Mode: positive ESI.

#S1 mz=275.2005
55.0551 13 C4H7+
67.0551 21 C5H7+
79.0549 20 C6H7+
81.0706 27 C6H9+
91.0548 23 C7H7+
93.0704 26 C7H9+
95.0861 16 C7H11+
105.0703 29 C8H9+
107.0859 15 C8H11+
119.0857 16 C9H11+
121.0650 13 C8H9O+
131.0856 15 C10H11+
133.1013 17 C10H13+
275.2006 100 C18H27O2+ precursor
ID: The ion is C18H27O2+. Likely class: Fatty Acyls. (p = 1.00). CE 27.5.

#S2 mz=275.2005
55.0551 14 C4H7+
67.0550 16 C5H7+
79.0549 16 C6H7+
81.0706 18 C6H9+
91.0548 44 C7H7+
93.0704 15 C7H9+
95.0861 16 C7H11+
105.0703 62 C8H9+
119.0858 34 C9H11+
131.0855 13 C10H11+
133.1013 43 C10H13+
145.1012 15 C11H13+
147.1168 22 C11H15+
275.2005 100 C18H27O2+ precursor
ID: The ion is C18H27O2+. Likely class: Fatty Acyls. (p = 1.00). CE 27.5.

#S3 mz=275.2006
55.0551 15 C4H7+
67.0550 15 C5H7+
79.0549 16 C6H7+
81.0705 16 C6H9+
91.0548 40 C7H7+
93.0704 13 C7H9+
105.0703 62 C8H9+
107.0858 12 C8H11+
119.0858 33 C9H11+
131.0856 14 C10H11+
133.1012 39 C10H13+
145.1012 17 C11H13+
147.1167 21 C11H15+
275.2005 100 C18H27O2+ precursor
ID: The ion is C18H27O2+. Likely class: Fatty Acyls. (p = 1.00). CE 27.5.

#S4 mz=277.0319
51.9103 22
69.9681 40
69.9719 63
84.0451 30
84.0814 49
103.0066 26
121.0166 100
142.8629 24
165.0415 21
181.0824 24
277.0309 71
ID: Unassigned. CE 27.5.

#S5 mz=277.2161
55.0551 20 C4H7+
67.0550 31 C5H7+
69.0707 16 C5H9+
79.0549 77 C6H7+
81.0705 38 C6H9+
91.0548 29 C7H7+
93.0704 100 C7H9+
95.0861 26 C7H11+
105.0703 14 C8H9+
107.0859 53 C8H11+
121.1014 42 C9H13+
135.1168 54 C10H15+
149.1325 25 C11H17+
277.2161 63 C18H29O2+ precursor
ID: The ion is C18H29O2+. Likely class: Fatty Acyls. (p = 1.00). CE 27.5.

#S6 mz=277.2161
55.0551 16 C4H7+
67.0550 38 C5H7+
69.0707 14 C5H9+
79.0549 38 C6H7+
81.0705 38 C6H9+
91.0548 23 C7H7+
93.0704 54 C7H9+
95.0860 21 C7H11+
105.0704 16 C8H9+
107.0859 34 C8H11+
109.1015 17 C8H13+
121.1014 22 C9H13+
135.1169 22 C10H15+
277.2161 100 C18H29O2+ precursor
ID: The ion is C18H29O2+. (p = 1.00). CE 27.5.

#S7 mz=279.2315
55.0551 9 C4H7+
67.0550 100 C5H7+
69.0707 11 C5H9+
79.0549 14 C6H7+
81.0705 100 C6H9+
93.0703 14 C7H9+
95.0860 84 C7H11+
107.0858 10 C8H11+
109.1015 47 C8H13+
121.1014 9 C9H13+
123.1169 27 C9H15+
137.1325 9 C10H17+
149.0233 14
279.2316 37 C18H31O2+ precursor
ID: The ion is C18H31O2+. Likely class: Fatty Acyls. (p = 1.00). CE 27.5.

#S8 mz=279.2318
55.0551 8 C4H7+
67.0550 100 C5H7+
69.0707 8 C5H9+
79.0549 10 C6H7+
81.0705 94 C6H9+
93.0704 7 C7H9+
95.0860 71 C7H11+
107.0857 5 C8H11+
109.1015 38 C8H13+
121.1013 5 C9H13+
123.1170 26 C9H15+
137.1326 9 C10H17+
149.0232 7
279.2319 33 C18H31O2+ precursor
ID: The ion is C18H31O2+. Likely class: Fatty Acyls. (p = 1.00). CE 27.5.

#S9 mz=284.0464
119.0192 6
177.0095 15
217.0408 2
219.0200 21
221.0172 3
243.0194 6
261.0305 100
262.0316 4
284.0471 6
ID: No annotation. CE 27.5.

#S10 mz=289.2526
67.0550 28 C5H7+
69.0707 34 C5H9+
81.0705 100 C6H9+
93.0704 58 C7H9+
95.0861 65 C7H11+
105.0702 30 C8H9+
107.0859 44 C8H11+
109.1016 42 C8H13+
119.0858 23 C9H11+
121.1014 32 C9H13+
123.1170 49 C9H15+
133.1013 24 C10H13+
149.1326 23 C11H17+
289.2526 52 C20H33O+ precursor
ID: The ion is C20H33O+. Likely class: Prenol lipids. (p = 1.00). CE 27.5.

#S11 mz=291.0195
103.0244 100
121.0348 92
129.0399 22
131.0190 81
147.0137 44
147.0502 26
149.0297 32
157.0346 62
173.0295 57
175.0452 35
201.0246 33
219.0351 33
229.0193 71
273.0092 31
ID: No confident match or formula. CE 27.5.

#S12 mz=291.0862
70.0659 3
84.0814 3
95.0497 3 C6H7O+
111.0443 3 C6H7O2+
119.0493 6 C8H7O+
123.0442 65 C7H7O2+
139.0389 100 C7H7O3+
143.0491 4 C10H7O+
147.0440 22 C9H7O2+
161.0597 8 C10H9O2+
165.0547 14 C9H9O3+
179.0701 3 C10H11O3+
207.0651 7 C11H11O4+ (loss of C4H4O2)
291.0870 5 C15H15O6+ precursor
ID: epicatechin, C15H14O6, [M+H]+, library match (level 2). SMILES Oc1cc(O)c2c(c1)OC(c1ccc(O)c(O)c1)C(O)C2 Could also be 3`,4,4`,5,7-Pentahydroxyflavan (Oc1cc(O)c2c(c1)OC(c1ccc(O)c(O)c1)CC2O). Belongs to Flavonoids. CE 27.5.

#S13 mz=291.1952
57.0343 23 C3H5O+
67.0550 32 C5H7+
79.0549 37 C6H7+
81.0705 30 C6H9+
91.0548 34 C7H7+
93.0704 31 C7H9+
95.0497 23 C6H7O+
105.0703 25 C8H9+
107.0859 24 C8H11+
109.0651 100 C7H9O+
135.0805 53 C9H11O+
151.0754 34 C9H11O2+
273.1846 38 C18H25O2+ (loss of H2O)
291.1952 73 C18H27O3+ precursor
ID: The ion is C18H27O3+. (p = 1.00). CE 27.5.

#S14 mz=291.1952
55.0551 37 C4H7+
67.0550 38 C5H7+
79.0549 52 C6H7+
81.0705 59 C6H9+
91.0547 46 C7H7+
93.0704 35 C7H9+
95.0496 26 C6H7O+
95.0860 38 C7H11+
105.0703 33 C8H9+
117.0701 25 C9H9+
119.0857 60 C9H11+
145.1010 26 C11H13+
273.1848 41 C18H25O2+ (loss of H2O)
291.1953 100 C18H27O3+ precursor
ID: The ion is C18H27O3+. (p = 1.00). CE 27.5.

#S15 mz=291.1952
81.0706 7 C6H9+
93.0704 9 C7H9+
95.0860 12 C7H11+
105.0703 9 C8H9+
111.0807 24 C7H11O+
119.0858 8 C9H11+
123.0806 32 C8H11O+
145.1011 13 C11H13+
151.0753 100 C9H11O2+
189.1274 28 C13H17O+
197.1171 13 C11H17O3+ (loss of C7H10)
207.1379 68 C13H19O2+ (loss of C5H8O)
233.1536 10 C15H21O2+ (loss of C3H6O)
291.1953 39 C18H27O3+ precursor
ID: The ion is C18H27O3+. (p = 0.99). CE 27.5.

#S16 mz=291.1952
55.0551 28 C4H7+
67.0550 35 C5H7+
69.0706 20 C5H9+
79.0549 48 C6H7+
81.0705 69 C6H9+
91.0548 32 C7H7+
93.0704 27 C7H9+
95.0496 26 C6H7O+
95.0860 24 C7H11+
105.0702 26 C8H9+
107.0859 21 C8H11+
119.0858 36 C9H11+
273.1847 38 C18H25O2+ (loss of H2O)
291.1954 100 C18H27O3+ precursor
ID: The ion is C18H27O3+. (p = 1.00). CE 27.5.

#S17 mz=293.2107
67.0550 25 C5H7+
69.0707 23 C5H9+
79.0550 17 C6H7+
81.0705 32 C6H9+
91.0548 14 C7H7+
93.0704 25 C7H9+
95.0860 19 C7H11+
105.0703 23 C8H9+
107.0859 14 C8H11+
131.0854 14 C10H11+
133.1012 17 C10H13+
257.1897 15 C18H25O+ (loss of 2 H2O)
275.2006 100 C18H27O2+ (loss of H2O)
293.2109 24 C18H29O3+ precursor
ID: The ion is C18H29O3+. Likely class: Fatty Acyls. (p = 1.00). CE 27.5.

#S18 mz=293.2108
55.0551 34 C4H7+
67.0550 37 C5H7+
69.0707 21 C5H9+
79.0549 52 C6H7+
81.0706 39 C6H9+
91.0548 35 C7H7+
93.0704 28 C7H9+
97.1016 21 C7H13+
105.0702 37 C8H9+
107.0859 100 C8H11+
119.0857 21 C9H11+
149.0961 21 C10H13O+
275.2006 86 C18H27O2+ (loss of H2O)
293.2111 48 C18H29O3+ precursor
ID: The ion is C18H29O3+. Likely class: Fatty Acyls. (p = 1.00). CE 27.5.

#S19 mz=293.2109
55.0551 48 C4H7+
67.0550 76 C5H7+
69.0706 36 C5H9+
79.0549 99 C6H7+
81.0705 75 C6H9+
91.0547 50 C7H7+
93.0704 100 C7H9+
95.0495 27 C6H7O+
95.0860 61 C7H11+
105.0702 34 C8H9+
119.0858 38 C9H11+
121.1013 65 C9H13+
275.2011 53 C18H27O2+ (loss of H2O)
293.2110 50 C18H29O3+ precursor
ID: The ion is C18H29O3+. Likely class: Fatty Acyls. (p = 1.00). CE 27.5.

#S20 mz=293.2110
55.0551 56 C4H7+
67.0550 47 C5H7+
79.0549 63 C6H7+
81.0705 42 C6H9+
83.0862 28 C6H11+
91.0548 41 C7H7+
93.0704 40 C7H9+
95.0496 37 C6H7O+
95.0861 38 C7H11+
105.0702 41 C8H9+
107.0859 100 C8H11+
149.0961 29 C10H13O+
275.2005 87 C18H27O2+ (loss of H2O)
293.2108 43 C18H29O3+ precursor
ID: Ion C18H29O3+, likely [M+H]+ of C18H28O3; structure open. (p = 0.76). CE 27.5.

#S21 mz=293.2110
55.0551 19 C4H7+
67.0551 35 C5H7+
69.0707 18 C5H9+
79.0549 36 C6H7+
81.0705 100 C6H9+
91.0548 24 C7H7+
93.0704 26 C7H9+
95.0498 18 C6H7O+
95.0861 20 C7H11+
105.0703 24 C8H9+
109.0651 41 C7H9O+
119.0859 18 C9H11+
275.2006 56 C18H27O2+ (loss of H2O)
293.2112 31 C18H29O3+ precursor
ID: The ion is C18H29O3+. Likely class: Fatty Acyls. (p = 1.00). CE 27.5.

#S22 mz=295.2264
55.0187 43 C3H3O+
55.0551 54 C4H7+
67.0550 78 C5H7+
69.0707 40 C5H9+
79.0549 55 C6H7+
81.0705 74 C6H9+
91.0548 44 C7H7+
93.0704 73 C7H9+
95.0860 52 C7H11+
105.0702 41 C8H9+
111.0807 43 C7H11O+
121.1015 41 C9H13+
277.2161 100 C18H29O2+ (loss of H2O)
295.2272 57 C18H31O3+ precursor
ID: The ion is C18H31O3+. (p = 1.00). CE 27.5.

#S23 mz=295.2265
55.0551 30 C4H7+
67.0550 81 C5H7+
69.0707 56 C5H9+
79.0549 54 C6H7+
81.0341 100 C5H5O+
81.0705 76 C6H9+
91.0547 29 C7H7+
93.0704 54 C7H9+
95.0497 53 C6H7O+
95.0860 37 C7H11+
105.0702 30 C8H9+
107.0859 32 C8H11+
151.1117 63 C10H15O+
277.2161 100 C18H29O2+ (loss of H2O)
ID: The ion is C18H31O3+. (p = 1.00). CE 27.5.

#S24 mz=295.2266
55.0187 53 C3H3O+
55.0551 74 C4H7+
67.0550 93 C5H7+
69.0705 44 C5H9+
79.0549 67 C6H7+
81.0705 98 C6H9+
83.0861 42 C6H11+
91.0548 53 C7H7+
93.0704 81 C7H9+
95.0860 57 C7H11+
107.0859 38 C8H11+
111.0807 56 C7H11O+
277.2164 100 C18H29O2+ (loss of H2O)
295.2269 96 C18H31O3+ precursor
ID: The ion is C18H31O3+. (p = 1.00). CE 27.5.

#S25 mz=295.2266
55.0551 59 C4H7+
67.0551 100 C5H7+
69.0707 47 C5H9+
79.0549 49 C6H7+
81.0705 75 C6H9+
91.0546 30 C7H7+
93.0704 60 C7H9+
95.0861 51 C7H11+
105.0703 33 C8H9+
107.0859 36 C8H11+
109.1017 29 C8H13+
121.1014 28 C9H13+
277.2164 88 C18H29O2+ (loss of H2O)
295.2271 69 C18H31O3+ precursor
ID: The ion is C18H31O3+. (p = 1.00). CE 27.5.

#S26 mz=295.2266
55.0551 94 C4H7+
67.0550 51 C5H7+
69.0707 29 C5H9+
79.0549 24 C6H7+
81.0705 48 C6H9+
83.0862 100 C6H11+
91.0547 39 C7H7+
93.0705 30 C7H9+
95.0860 26 C7H11+
105.0703 26 C8H9+
111.0809 24 C7H11O+
133.1014 34 C10H13+
147.1170 29 C11H15+
277.2162 41 C18H29O2+ (loss of H2O)
ID: The ion is C18H31O3+. (p = 1.00). CE 27.5.

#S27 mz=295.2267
55.0187 69 C3H3O+
55.0551 45 C4H7+
67.0550 54 C5H7+
79.0549 27 C6H7+
81.0705 52 C6H9+
83.0862 24 C6H11+
91.0547 23 C7H7+
93.0704 28 C7H9+
95.0861 39 C7H11+
111.0808 66 C7H11O+
133.1012 29 C10H13+
165.1275 31 C11H17O+
277.2161 100 C18H29O2+ (loss of H2O)
295.2263 67 C18H31O3+ precursor
ID: The ion is C18H31O3+. (p = 1.00). CE 27.5.

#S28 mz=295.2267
55.0551 24 C4H7+
67.0550 32 C5H7+
69.0707 20 C5H9+
79.0549 26 C6H7+
81.0341 23 C5H5O+
81.0705 34 C6H9+
85.1018 17 C6H13+
93.0704 22 C7H9+
95.0497 20 C6H7O+
95.0860 19 C7H11+
133.0649 24 C9H9O+
165.1274 28 C11H17O+
277.2162 55 C18H29O2+ (loss of H2O)
295.2267 100 C18H31O3+ precursor
ID: The ion is C18H31O3+. (p = 1.00). CE 27.5.

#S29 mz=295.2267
55.0551 21 C4H7+
67.0550 43 C5H7+
69.0706 17 C5H9+
79.0549 20 C6H7+
81.0705 27 C6H9+
83.0861 12 C6H11+
91.0548 11 C7H7+
93.0704 26 C7H9+
95.0860 21 C7H11+
107.0858 15 C8H11+
109.1015 14 C8H13+
137.0598 100 C8H9O2+
138.0631 80
277.2164 38 C18H29O2+ (loss of H2O)
ID: The ion is C18H31O3+. (p = 1.00). CE 27.5.

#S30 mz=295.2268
55.0551 100 C4H7+
67.0550 75 C5H7+
69.0706 58 C5H9+
79.0549 54 C6H7+
81.0705 93 C6H9+
83.0862 51 C6H11+
91.0549 37 C7H7+
93.0705 66 C7H9+
95.0860 68 C7H11+
105.0703 36 C8H9+
109.1016 42 C8H13+
119.0857 37 C9H11+
277.2168 64 C18H29O2+ (loss of H2O)
295.2288 81 C18H31O3+ precursor
ID: The ion is C18H31O3+. (p = 1.00). CE 27.5.

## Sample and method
Species named by the depositors: Portulaca oleracea
Mass spectrometer: Q Exactive
Study: Reference metabolome of Portulaca oleracea, several tissues, redundant spectra removed
